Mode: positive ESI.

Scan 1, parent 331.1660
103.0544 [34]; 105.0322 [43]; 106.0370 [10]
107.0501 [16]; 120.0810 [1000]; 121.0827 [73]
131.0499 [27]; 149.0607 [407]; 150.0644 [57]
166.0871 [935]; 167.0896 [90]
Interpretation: The ion is C18H23N2O4+. Confidence 1.00. Elutes at 1.0 min.

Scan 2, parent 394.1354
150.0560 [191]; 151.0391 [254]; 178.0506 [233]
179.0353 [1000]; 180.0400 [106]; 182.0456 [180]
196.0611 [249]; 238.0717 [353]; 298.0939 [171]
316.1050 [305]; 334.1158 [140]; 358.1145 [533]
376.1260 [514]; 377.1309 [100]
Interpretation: Peaks explained: 376.1260 C15H22NO10+, 358.1145 C15H20NO9+, 179.0353 C9H7O4+. Likely formula C15H23NO11 ([M+H]+, ion C15H24NO11+). Confidence 0.99. Elutes at 1.1 min.
Structure candidates for C15H23NO11 [M+H]+, most likely first: 0.15 CC(=O)NC1C(O)CC(O)(C(=O)O)OC1C(OC(C)=O)C(O)COC(C)=O | 0.07 CC(=O)NC1C(O)CC(O)(C(=O)O)OC1C(O)C(COC(C)=O)OC(C)=O | 0.04 CC(=O)NC(C(O)CC(=O)C(=O)O)C(O)C(OC(C)=O)C(O)COC(C)=O | 0.74 not listed

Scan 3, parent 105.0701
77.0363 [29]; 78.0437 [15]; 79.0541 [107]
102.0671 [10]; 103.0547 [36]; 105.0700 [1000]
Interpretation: The ion is C8H9+. Confidence 0.99. Elutes at 1.4 min.

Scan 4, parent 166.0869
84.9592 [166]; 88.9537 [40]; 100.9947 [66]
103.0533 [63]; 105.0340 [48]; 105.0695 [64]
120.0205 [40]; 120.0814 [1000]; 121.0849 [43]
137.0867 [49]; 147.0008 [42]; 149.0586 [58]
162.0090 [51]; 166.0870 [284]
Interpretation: The ion is C9H12NO2+. Confidence 1.00. Elutes at 1.5 min.
Structure candidates, most likely first: 0.26 Cinnamic acid, O=C(O)C=Cc1ccccc1 as [M+NH4]+ | 0.14 Phenylalanine, NC(Cc1ccccc1)C(=O)O as [M+H]+ | 0.60 not listed

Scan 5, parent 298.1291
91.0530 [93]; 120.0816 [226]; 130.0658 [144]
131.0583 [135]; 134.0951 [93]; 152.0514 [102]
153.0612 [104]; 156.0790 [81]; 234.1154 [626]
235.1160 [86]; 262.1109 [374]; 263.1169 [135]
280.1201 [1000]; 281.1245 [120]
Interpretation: The ion is C14H20NO6+. Confidence 0.98. Elutes at 1.6 min.

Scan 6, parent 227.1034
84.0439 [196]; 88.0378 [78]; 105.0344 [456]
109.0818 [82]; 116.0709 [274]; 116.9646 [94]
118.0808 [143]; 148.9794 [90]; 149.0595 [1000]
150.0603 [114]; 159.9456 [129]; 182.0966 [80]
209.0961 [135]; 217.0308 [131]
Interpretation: Peaks explained: 149.0595 C9H9O2+, 116.0709 C5H10NO2+, 105.0344 C7H5O+. The ion is C10H15N2O4+. Confidence 0.98. Elutes at 2.4 min.
Structure candidates, most likely first: 0.07 Carbidopa, CC(Cc1ccc(O)c(O)c1)(NN)C(=O)O as [M+H]+ | 0.04 2-carbamoyloxyethyl benzoate, NC(=O)OCCOC(=O)c1ccccc1 as [M+NH4]+ | 0.89 not listed

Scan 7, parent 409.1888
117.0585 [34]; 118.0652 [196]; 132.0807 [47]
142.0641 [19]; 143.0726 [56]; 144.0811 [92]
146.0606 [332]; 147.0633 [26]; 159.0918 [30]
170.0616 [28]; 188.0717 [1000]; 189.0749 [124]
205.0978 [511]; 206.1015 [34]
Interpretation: The ion is C22H25N4O4+. Class: Indoles and derivatives. Confidence 0.99. Elutes at 2.5 min.

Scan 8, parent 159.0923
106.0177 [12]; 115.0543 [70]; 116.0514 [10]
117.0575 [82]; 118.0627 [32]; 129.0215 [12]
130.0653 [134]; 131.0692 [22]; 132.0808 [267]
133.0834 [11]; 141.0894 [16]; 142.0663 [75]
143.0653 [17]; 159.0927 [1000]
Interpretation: Likely formula C10H10N2 ([M+H]+, ion C10H11N2+). Confidence 0.91. Elutes at 2.5 min.
Structure candidates for C10H10N2 [M+H]+, most likely first: 0.39 1,2,3,4-tetrahydropyrrolo[2,3-b]indole, c1ccc2c3c([nH]c2c1)NCC3 | 0.10 3-(aziridin-2-yl)-1H-indole, c1ccc2c(C3CN3)c[nH]c2c1 | 0.06 2-(1H-indol-3-yl)ethanimine, N=CCc1c[nH]c2ccccc12 | 0.45 not listed

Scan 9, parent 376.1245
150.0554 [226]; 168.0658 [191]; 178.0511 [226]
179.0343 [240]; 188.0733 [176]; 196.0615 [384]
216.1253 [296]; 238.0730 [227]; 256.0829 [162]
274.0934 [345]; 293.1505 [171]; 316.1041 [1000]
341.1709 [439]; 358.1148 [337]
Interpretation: Fragments: 358.1148 C15H20NO9+, 316.1041 C13H18NO8+, 274.0934 C11H16NO7+, 196.0615 C9H10NO4+, 179.0343 C9H7O4+, 150.0554 C8H8NO2+. The ion is C15H22NO10+. Confidence 1.00. Elutes at 2.5 min.
Structure candidates, most likely first: 0.10 CC(=O)NC1C(O)CC(O)(C(=O)O)OC1C(OC(C)=O)C(O)COC(C)=O as [M+H-H2O]+ | 0.03 CC(=O)NC1C(OC(C)=O)CC2(O)OC1C(C(O)COC(C)=O)OC2=O as [M+H]+ | 0.87 not listed

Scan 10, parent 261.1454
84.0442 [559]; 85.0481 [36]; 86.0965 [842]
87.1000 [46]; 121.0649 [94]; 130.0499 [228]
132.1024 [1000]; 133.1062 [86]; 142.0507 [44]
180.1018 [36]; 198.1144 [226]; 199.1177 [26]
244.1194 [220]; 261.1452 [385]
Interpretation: [M+H]+, C11H20N2O5, CC(C)CC(NC(=O)CCC(N)C(=O)O)C(=O)O, gamma-Glutamylleucine [level 2] No standard was run, so an isomer is possible. Elutes at 2.6 min.

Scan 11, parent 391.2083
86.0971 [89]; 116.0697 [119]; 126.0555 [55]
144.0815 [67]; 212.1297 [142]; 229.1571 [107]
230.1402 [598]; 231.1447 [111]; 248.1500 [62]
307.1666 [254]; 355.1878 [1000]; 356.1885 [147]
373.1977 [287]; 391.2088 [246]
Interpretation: Assigned ions: 373.1977 C17H29N2O7+, 355.1878 C17H27N2O6+, 230.1402 C11H20NO4+. Likely formula C17H30N2O8 ([M+H]+, ion C17H31N2O8+). Confidence 0.91. Elutes at 2.6 min.
Structure candidates for C17H30N2O8 [M+H]+, most likely first: 0.17 CC(C)CC(NCC(=O)C(O)C(O)C(O)CO)C(=O)N1CCCC1C(=O)O (in silico) | 0.03 CCC(C)C(NCC(=O)C(O)C(O)C(O)CO)C(=O)N1CCCC1C(=O)O (in silico) | 0.80 not listed

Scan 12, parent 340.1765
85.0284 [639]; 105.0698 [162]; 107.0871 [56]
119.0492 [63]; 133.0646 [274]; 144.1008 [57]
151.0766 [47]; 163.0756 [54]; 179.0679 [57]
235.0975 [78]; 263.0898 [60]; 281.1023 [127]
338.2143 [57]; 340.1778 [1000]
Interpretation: The ion is C17H26NO6+. Class: Fatty Acyls. Confidence 1.00. Elutes at 2.8 min.

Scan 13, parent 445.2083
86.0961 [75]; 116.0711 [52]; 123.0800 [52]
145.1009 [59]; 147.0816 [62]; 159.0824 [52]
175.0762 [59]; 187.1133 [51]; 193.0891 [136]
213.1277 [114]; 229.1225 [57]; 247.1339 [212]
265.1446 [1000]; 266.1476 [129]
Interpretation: C21H32O10, [M+H]+: C1(CO)OC(OC2CC3(C)COC(C)(C2)C3(O)C=CC(C)=CC(=O)O)C(O)C(O)C1O or an isomer (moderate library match). Elutes at 2.8 min.

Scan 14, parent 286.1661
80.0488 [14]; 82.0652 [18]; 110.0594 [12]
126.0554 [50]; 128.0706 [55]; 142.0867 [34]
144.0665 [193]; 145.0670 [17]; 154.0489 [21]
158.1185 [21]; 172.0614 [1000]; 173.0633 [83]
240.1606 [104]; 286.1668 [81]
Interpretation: Likely formula C14H23NO5 ([M+H]+, ion C14H24NO5+). Class: Carboxylic acids and derivatives. Confidence 0.97. Elutes at 2.8 min.

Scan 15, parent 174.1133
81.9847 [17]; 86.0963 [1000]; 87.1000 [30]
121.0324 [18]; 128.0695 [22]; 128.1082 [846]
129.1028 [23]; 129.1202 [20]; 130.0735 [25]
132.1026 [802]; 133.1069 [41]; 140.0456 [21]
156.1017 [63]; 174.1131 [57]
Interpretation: The precursor loses H2O (water) to 156.1017, C2H2O (ketene) to 132.1026, CH2O2 (formic acid (or H2O + CO)) to 128.1082. Characteristic ions: 86.0963 leucine/isoleucine immonium. Level 2: N-acetyl-l-leucine | C8H15NO3 | [M+H]+ | C(=O)(O)C(CC(C)C)NC(C)=O The spectrum does not separate it from N-Acetyl-D-allo-isoleucine (CCC(C)C(NC(C)=O)C(=O)O). Elutes at 2.8 min.

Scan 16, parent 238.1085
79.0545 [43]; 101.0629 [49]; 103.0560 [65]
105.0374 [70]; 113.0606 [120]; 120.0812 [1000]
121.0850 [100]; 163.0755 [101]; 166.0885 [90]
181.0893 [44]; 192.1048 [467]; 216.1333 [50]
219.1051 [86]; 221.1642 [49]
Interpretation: Likely formula C12H15NO4 ([M+H]+, ion C12H16NO4+). Confidence 0.98. Elutes at 2.9 min.
Structure candidates for C12H15NO4 [M+H]+, most likely first: 0.22 N-lactoyl-phenylalanine, CC(O)C(=O)NC(Cc1ccccc1)C(=O)O | 0.04 2-[(2-methoxyacetyl)amino]-3-phenylpropanoic acid, COCC(=O)NC(Cc1ccccc1)C(=O)O | 0.74 not listed

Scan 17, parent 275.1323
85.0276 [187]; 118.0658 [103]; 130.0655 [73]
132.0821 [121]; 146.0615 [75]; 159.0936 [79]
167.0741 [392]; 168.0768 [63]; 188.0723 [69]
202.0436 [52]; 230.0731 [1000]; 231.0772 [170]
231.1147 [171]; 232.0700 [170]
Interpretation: [M+H]+ of C16H19ClN2: chlorpheniramine, CN(C)CCC(c1ccc(Cl)cc1)c1ccccn1. Confidence 0.95. Elutes at 2.9 min.
Structure candidates for C16H19ClN2 [M+H]+, most likely first: 0.95 chlorpheniramine, CN(C)CCC(c1ccc(Cl)cc1)c1ccccn1 | 0.05 not listed

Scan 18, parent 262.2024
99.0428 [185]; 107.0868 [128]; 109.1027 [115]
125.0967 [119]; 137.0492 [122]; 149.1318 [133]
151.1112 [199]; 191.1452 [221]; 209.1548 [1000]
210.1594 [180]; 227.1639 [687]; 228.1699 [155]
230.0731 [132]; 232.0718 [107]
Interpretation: The ion is C13H28NO4+. Confidence 0.93. Elutes at 3.0 min.

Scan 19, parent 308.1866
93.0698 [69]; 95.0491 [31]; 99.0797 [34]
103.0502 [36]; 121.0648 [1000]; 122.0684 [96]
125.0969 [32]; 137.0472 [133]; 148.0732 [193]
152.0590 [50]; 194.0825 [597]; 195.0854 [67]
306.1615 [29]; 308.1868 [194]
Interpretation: Likely formula C17H25NO4 ([M+H]+, ion C17H26NO4+). Confidence 0.95. Elutes at 3.0 min.
Structure candidates for C17H25NO4 [M+H]+, most likely first: 0.17 CCCCCC(=O)CC(NCCc1ccc(O)cc1)C(=O)O (in silico) | 0.83 not listed

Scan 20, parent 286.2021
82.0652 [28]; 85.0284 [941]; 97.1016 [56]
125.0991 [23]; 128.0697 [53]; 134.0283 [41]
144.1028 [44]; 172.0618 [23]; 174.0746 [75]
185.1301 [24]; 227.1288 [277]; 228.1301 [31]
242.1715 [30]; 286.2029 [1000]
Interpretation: CAR 8:1, C15H27NO4, [M+H]+; acylcarnitine by its class-specific fragments. Elutes at 3.0 min.

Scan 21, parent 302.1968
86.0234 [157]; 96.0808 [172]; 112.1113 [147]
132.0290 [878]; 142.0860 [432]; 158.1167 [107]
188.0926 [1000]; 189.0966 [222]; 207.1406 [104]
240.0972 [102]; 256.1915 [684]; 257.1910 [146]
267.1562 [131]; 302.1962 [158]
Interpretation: Fragments: 188.0926 C8H14NO4+, 132.0290 C4H6NO4+. Likely formula C15H27NO5 ([M+H]+, ion C15H28NO5+). Class: Carboxylic acids and derivatives. Confidence 0.93. Elutes at 3.1 min.

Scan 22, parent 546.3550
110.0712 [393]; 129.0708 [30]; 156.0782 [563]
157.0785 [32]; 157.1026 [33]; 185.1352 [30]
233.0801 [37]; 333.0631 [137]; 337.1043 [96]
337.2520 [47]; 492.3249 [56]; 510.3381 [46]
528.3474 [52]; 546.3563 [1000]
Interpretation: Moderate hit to His-CA, CC(CCC(=O)NC(Cc1c[nH]cn1)C(=O)O)C1CCC2C3C(O)CC4CC(O)CCC4(C)C3CC(O)C12C; C30H47N3O6 as [M+H]+. The formula is firmer than the structure. Alternative with the same formula: His-bMCA (CC(CCC(=O)NC(Cc1c[nH]cn1)C(=O)O)C1CCC2C3C(O)C(O)C4CC(O)CCC4(C)C3CCC12C). Elutes at 3.2 min.

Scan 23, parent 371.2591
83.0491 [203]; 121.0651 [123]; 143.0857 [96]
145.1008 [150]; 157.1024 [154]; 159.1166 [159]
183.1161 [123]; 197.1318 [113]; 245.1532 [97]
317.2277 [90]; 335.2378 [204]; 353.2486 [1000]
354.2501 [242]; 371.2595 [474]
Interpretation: The ion is C24H35O3+. Confidence 1.00. Elutes at 3.2 min.

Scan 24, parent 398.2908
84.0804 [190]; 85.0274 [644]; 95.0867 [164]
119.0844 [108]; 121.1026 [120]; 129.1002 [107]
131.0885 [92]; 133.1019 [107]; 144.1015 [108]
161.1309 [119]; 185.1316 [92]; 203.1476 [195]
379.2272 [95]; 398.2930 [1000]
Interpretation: Level 3: CAR 15:2;O | C22H39NO5 | [M+H]+. Elutes at 3.3 min.

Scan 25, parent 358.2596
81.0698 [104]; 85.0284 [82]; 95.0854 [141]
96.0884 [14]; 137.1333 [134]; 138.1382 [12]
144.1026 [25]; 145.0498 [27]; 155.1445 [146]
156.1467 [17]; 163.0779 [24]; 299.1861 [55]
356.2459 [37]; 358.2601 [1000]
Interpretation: acylcarnitine; CAR 12:1;O; C19H35NO5; [M+H]+. Elutes at 3.4 min.

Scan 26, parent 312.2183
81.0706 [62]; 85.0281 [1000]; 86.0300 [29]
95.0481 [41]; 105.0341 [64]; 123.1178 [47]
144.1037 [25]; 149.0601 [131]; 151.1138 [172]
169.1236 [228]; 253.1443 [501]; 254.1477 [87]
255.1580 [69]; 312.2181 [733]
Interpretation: Fragments: 253.1443 C14H21O4+, 85.0281 C4H5O2+. Fragments are those of a acylcarnitine. Mass fits CAR 10:2, C17H29NO4, as [M+H]+. Elutes at 3.4 min.

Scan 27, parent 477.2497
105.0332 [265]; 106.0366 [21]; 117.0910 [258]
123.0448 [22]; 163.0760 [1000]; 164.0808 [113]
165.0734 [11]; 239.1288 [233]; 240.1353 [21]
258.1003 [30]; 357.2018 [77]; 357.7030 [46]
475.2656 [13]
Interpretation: Main product ions: 163.0760 C10H11O2+, 105.0332 C7H5O+. The ion is C26H37O8+. Confidence 0.99. Elutes at 3.6 min.
Structure candidates for C13H18O4 [2M+H]+, most likely first: 0.30 1-(2-hydroxypropoxy)propan-2-yl benzoate, CC(O)COCC(C)OC(=O)c1ccccc1 | 0.12 3-(3-hydroxypropoxy)propyl benzoate, O=C(OCCCOCCCO)c1ccccc1 | 0.08 1-(1-hydroxypropan-2-yloxy)propan-2-yl benzoate, CC(CO)OCC(C)OC(=O)c1ccccc1 | 0.07 2-(2-hydroxypropoxy)propyl benzoate, CC(O)COC(C)COC(=O)c1ccccc1 | 0.43 not listed

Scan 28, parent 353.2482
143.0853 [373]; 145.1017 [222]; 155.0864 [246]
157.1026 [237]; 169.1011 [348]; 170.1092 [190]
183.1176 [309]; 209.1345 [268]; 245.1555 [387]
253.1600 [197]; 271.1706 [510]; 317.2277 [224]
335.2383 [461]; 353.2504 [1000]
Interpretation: Peaks explained: 335.2383 C24H31O+, 271.1706 C18H23O2+, 169.1011 C13H13+, 143.0853 C11H11+. The ion is C24H33O2+. Confidence 1.00. Elutes at 3.6 min.

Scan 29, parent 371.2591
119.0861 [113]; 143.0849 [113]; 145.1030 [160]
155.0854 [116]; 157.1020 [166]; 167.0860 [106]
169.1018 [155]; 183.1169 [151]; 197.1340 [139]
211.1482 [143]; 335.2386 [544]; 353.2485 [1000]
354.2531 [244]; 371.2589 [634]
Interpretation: Fragments: 353.2485 C24H33O2+, 335.2386 C24H31O+. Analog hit: a known compound | CC(CCC(=O)O)C1CCC2C3CC(=O)C4CC(O)CCC4(C)C3CCC12C | [M+H-H2O]+ | delta -2.0157 | -H2. Ion formula C24H35O3+. The link is tentative. Elutes at 3.7 min.

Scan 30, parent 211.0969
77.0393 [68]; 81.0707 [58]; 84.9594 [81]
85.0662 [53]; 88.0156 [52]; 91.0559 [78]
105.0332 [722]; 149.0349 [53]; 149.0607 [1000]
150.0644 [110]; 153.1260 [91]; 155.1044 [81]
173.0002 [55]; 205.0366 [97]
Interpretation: Likely formula C11H14O4 ([M+H]+, ion C11H15O4+). Confidence 0.92. Elutes at 3.8 min.
Structure candidates for C11H14O4 [M+H]+, most likely first: 0.39 2-(2-Hydroxyethoxy)ethyl benzoate, O=C(OCCOCCO)c1ccccc1 | 0.18 2-(methoxymethoxy)ethyl benzoate, COCOCCOC(=O)c1ccccc1 | 0.43 not listed

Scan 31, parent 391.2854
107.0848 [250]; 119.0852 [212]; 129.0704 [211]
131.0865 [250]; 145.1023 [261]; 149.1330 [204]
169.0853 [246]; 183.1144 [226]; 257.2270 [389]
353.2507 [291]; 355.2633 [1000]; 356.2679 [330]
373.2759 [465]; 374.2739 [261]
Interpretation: The ion is C24H39O4+. Class: Steroids and steroid derivatives. Confidence 1.00. Elutes at 3.8 min.

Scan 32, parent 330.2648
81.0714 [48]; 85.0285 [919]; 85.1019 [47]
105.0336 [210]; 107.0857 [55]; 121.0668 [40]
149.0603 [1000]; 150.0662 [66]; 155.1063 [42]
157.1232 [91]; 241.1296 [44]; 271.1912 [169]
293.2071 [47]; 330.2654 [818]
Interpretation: The ion is C18H36NO4+. Class: Fatty Acyls. Confidence 0.98. Elutes at 3.8 min.

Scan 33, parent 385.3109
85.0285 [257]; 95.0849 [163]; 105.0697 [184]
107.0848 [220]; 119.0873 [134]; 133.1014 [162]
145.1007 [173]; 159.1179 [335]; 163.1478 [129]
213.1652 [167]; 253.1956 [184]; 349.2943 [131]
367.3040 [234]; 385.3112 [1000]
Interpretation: The ion is C26H41O2+. Confidence 1.00. Elutes at 3.8 min.

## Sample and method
Organism: Homo sapiens
MS platform: maXis
Material: stool
Clinical group: rotavirus vaccine non-responder
Extract: 90% ethanol
Cesarean delivery: No
Treatment: antibiotic use: <1 month
Title: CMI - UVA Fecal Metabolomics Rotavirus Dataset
